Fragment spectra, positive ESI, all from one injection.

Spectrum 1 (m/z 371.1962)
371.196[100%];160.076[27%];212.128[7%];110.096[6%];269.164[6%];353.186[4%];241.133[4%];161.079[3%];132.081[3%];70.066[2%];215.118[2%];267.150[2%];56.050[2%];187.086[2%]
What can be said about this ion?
C21H27N2O4+; most likely C21H26N2O4 as [M+H]+. No structure assigned. Estimated probability 0.98. Retention time: 9.4 min.
Annotated peaks: 371.196 = C21H27N2O4+ (precursor) | 353.186 = C21H25N2O3+ (loss of H2O) | 269.164 = C17H21N2O+ | 267.150 = C17H19N2O+ | 241.133 = C15H17N2O+ | 215.118 = C13H15N2O+ | 212.128 = C11H18NO3+ | 187.086 = C11H11N2O+ | 160.076 = C10H10NO+ | 132.081 = C9H10N+ | 110.096 = C7H12N+ | 70.066 = C4H8N+ | 56.050 = C3H6N+

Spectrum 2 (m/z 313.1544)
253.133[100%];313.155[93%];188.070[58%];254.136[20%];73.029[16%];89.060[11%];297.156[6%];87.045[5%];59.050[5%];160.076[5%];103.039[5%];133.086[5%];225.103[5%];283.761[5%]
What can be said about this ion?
Best ion formula, uncertain: C18H21N2O3+. Estimated probability 0.70. Retention time: 9.4 min.
Annotated peaks: 313.155 = C18H21N2O3+ (precursor) | 253.133 = C16H17N2O+ (loss of C2H4O2) | 225.103 = C14H13N2O+ (loss of C4H8O2) | 188.070 = C11H10NO2+ | 160.076 = C10H10NO+ | 103.039 = C4H7O3+ | 87.045 = C4H7O2+ | 73.029 = C3H5O2+ | 59.050 = C3H7O+

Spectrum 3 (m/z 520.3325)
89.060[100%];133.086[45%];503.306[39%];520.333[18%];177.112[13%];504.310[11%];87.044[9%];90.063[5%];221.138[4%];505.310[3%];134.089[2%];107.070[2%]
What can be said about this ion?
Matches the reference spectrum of undecaethylene glycol. Formula C22H46O12, ion [M+NH4]+, structure OCCOCCOCCOCCOCCOCCOCCOCCOCCOCCOCCO. No standard was run, so an isomer is possible. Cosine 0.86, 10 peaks. Retention time: 9.5 min.
Annotated peaks: 520.333 = C22H50NO12+ (precursor) | 503.306 = C22H47O12+ (loss of NH3) | 221.138 = C10H21O5+ | 177.112 = C8H17O4+ | 133.086 = C6H13O3+ | 89.060 = C4H9O2+ | 87.044 = C4H7O2+

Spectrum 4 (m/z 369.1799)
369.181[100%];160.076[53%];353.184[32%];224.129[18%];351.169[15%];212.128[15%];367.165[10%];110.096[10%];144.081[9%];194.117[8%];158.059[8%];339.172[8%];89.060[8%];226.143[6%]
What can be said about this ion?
C21H25N2O4+; most likely C21H24N2O4 as [M+H]+. No structure assigned. Estimated probability 0.91. Retention time: 9.6 min.
Ranked candidates for C21H24N2O4 [M+H]+: C=CC1CN2CCC3(O)C(=Nc4ccccc43)C2CC1C(=CO)C(=O)OC (in silico) (0.07) | COC(=O)C1=COC(C)C2CN3CCC4(O)C(=Nc5ccccc54)C3CC12 (0.06) | Mitraphylline, COC(=O)C1=COC(C)C2CN3CCC4(C(=O)Nc5ccccc54)C3CC12 (0.04) | C=CC1CN2CCC3(O)C(=Nc4ccccc43)C2CC1C(=COC)C(=O)O (in silico) (0.04) | none of these (0.79)
Annotated peaks: 369.181 = C21H25N2O4+ (precursor) | 351.169 = C21H23N2O3+ (loss of H2O) | 339.172 = C20H23N2O3+ (loss of CH2O) | 226.143 = C12H20NO3+ | 224.129 = C12H18NO3+ | 212.128 = C11H18NO3+ | 194.117 = C11H16NO2+ | 160.076 = C10H10NO+ | 144.081 = C10H10N+ | 110.096 = C7H12N+

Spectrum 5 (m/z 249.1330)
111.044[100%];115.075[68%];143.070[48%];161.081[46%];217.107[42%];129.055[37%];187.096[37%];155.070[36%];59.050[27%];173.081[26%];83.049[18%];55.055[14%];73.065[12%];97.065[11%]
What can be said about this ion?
C11H21O6+; most likely C11H20O6 as [M+H]+. No structure assigned. Estimated probability 0.93. Retention time: 9.6 min.
Ranked candidates for C11H20O6 [M+H]+: 6-O-[2-(2-hydroxyethoxy)ethyl] 1-O-methyl hexanedioate, COC(=O)CCCCC(=O)OCCOCCO (in silico) (0.07) | O=C(O)CCCCCC(=O)OCCOCCO (in silico) (0.04) | COCCOC(=O)CCCCC(=O)OCCO (in silico) (0.03) | none of these (0.86)
Annotated peaks: 217.107 = C10H17O5+ (loss of CH4O) | 187.096 = C9H15O4+ (loss of C2H6O2) | 173.081 = C8H13O4+ (loss of C3H8O2) | 161.081 = C7H13O4+ (loss of C4H8O2) | 155.070 = C8H11O3+ (loss of C3H10O3) | 143.070 = C7H11O3+ | 129.055 = C6H9O3+ | 115.075 = C6H11O2+ | 111.044 = C6H7O2+ | 97.065 = C6H9O+ | 83.049 = C5H7O+ | 73.065 = C4H9O+ | 59.050 = C3H7O+ | 55.055 = C4H7+

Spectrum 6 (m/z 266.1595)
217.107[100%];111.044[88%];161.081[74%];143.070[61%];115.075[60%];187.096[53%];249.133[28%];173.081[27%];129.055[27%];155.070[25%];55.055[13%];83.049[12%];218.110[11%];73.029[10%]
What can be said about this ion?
Ion formula C11H24NO6+; adduct and structure open. Estimated probability 1.00. Retention time: 9.6 min.
Annotated peaks: 249.133 = C11H21O6+ (loss of NH3) | 217.107 = C10H17O5+ (loss of CH7NO) | 187.096 = C9H15O4+ (loss of C2H9NO2) | 173.081 = C8H13O4+ (loss of C3H11NO2) | 161.081 = C7H13O4+ | 155.070 = C8H11O3+ | 143.070 = C7H11O3+ | 129.055 = C6H9O3+ | 115.075 = C6H11O2+ | 111.044 = C6H7O2+ | 83.049 = C5H7O+ | 73.029 = C3H5O2+ | 55.055 = C4H7+

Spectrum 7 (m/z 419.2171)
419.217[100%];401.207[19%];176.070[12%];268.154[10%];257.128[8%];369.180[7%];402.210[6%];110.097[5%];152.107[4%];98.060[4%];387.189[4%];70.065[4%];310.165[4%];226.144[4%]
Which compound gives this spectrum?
C22H31N2O6+; most likely C22H30N2O6 as [M+H]+. No structure assigned. Estimated probability 0.97. Retention time: 9.6 min.
Annotated peaks: 419.217 = C22H31N2O6+ (precursor) | 401.207 = C22H29N2O5+ (loss of H2O) | 369.180 = C21H25N2O4+ (loss of CH6O2) | 310.165 = C16H24NO5+ | 268.154 = C14H22NO4+ | 257.128 = C15H17N2O2+ | 226.144 = C12H20NO3+ | 176.070 = C10H10NO2+ | 152.107 = C9H14NO+ | 110.097 = C7H12N+ | 98.060 = C5H8NO+ | 70.065 = C4H8N+

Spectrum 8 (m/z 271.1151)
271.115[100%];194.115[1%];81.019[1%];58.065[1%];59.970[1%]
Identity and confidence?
C11H20NaO6+; most likely C11H20O6 as [M+Na]+. No structure assigned. This ion alone may not settle the call. Estimated probability 0.93. Retention time: 9.7 min.
Annotated peaks: 271.115 = C11H20NaO6+ (precursor) | 81.019 = CH5O4+

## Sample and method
Organism: Mitragyna speciosa
MS platform: Q Exactive Plus
Method: positive mode, Q Exactive Plus
Material: leaf
Strain: red vein
Project: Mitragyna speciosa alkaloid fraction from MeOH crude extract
